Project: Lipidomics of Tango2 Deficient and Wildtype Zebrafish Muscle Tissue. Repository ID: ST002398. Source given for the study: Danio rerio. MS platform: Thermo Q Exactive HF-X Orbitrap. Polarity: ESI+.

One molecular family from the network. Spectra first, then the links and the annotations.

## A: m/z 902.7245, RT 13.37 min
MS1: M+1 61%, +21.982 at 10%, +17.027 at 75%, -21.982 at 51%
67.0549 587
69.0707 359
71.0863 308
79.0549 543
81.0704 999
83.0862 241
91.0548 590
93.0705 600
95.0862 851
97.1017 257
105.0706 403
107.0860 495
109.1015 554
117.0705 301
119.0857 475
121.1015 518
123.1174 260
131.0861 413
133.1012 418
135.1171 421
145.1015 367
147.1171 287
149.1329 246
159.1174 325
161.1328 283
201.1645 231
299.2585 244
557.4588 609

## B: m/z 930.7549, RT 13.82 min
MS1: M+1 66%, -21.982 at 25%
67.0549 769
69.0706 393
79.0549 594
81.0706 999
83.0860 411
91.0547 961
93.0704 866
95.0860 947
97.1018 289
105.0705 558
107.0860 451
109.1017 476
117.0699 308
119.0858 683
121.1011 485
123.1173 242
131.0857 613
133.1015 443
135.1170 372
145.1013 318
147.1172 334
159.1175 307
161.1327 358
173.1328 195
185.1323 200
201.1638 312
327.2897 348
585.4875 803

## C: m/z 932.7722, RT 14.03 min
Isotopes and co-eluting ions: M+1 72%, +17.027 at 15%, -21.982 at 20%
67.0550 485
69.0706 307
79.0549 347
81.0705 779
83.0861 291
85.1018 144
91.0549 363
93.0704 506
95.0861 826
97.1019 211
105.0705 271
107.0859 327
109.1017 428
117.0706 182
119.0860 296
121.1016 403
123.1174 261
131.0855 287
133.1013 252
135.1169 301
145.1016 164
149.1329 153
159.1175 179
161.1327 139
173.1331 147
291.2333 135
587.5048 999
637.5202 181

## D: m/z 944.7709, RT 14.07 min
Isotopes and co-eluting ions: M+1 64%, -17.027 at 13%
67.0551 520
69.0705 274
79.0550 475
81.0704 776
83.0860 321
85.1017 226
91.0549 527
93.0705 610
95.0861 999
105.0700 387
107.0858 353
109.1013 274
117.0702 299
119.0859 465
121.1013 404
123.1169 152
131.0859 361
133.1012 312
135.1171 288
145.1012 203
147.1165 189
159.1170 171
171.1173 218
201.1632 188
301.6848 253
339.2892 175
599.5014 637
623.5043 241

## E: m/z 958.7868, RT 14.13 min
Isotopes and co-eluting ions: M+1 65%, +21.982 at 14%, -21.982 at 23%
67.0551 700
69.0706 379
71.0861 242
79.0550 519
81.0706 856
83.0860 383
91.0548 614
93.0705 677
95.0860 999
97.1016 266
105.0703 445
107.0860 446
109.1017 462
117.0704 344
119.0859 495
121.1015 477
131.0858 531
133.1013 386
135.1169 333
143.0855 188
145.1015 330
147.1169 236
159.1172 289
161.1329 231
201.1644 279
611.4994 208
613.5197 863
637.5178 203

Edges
E vs B: delta m/z 28.0319, +C2H4
E vs C: delta m/z 26.0146, +C2H2
E vs D: delta m/z 14.0159, +CH2
E vs A: delta m/z 56.0623, +C4H8

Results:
E: Likely formula C62H100O6 ([M+NH4]+, ion C62H104NO6+). Class: Glycerolipids.
B: Tentative composition C60H100NO6+.
C: Level 3: TG 57:9 | C60H98O6 | [M+NH4]+.
D: Likely formula C61H98O6 ([M+NH4]+, ion C61H102NO6+). Class: Glycerolipids.
A: Likely formula C58H92O6 ([M+NH4]+, ion C58H96NO6+). Class: Glycerolipids.
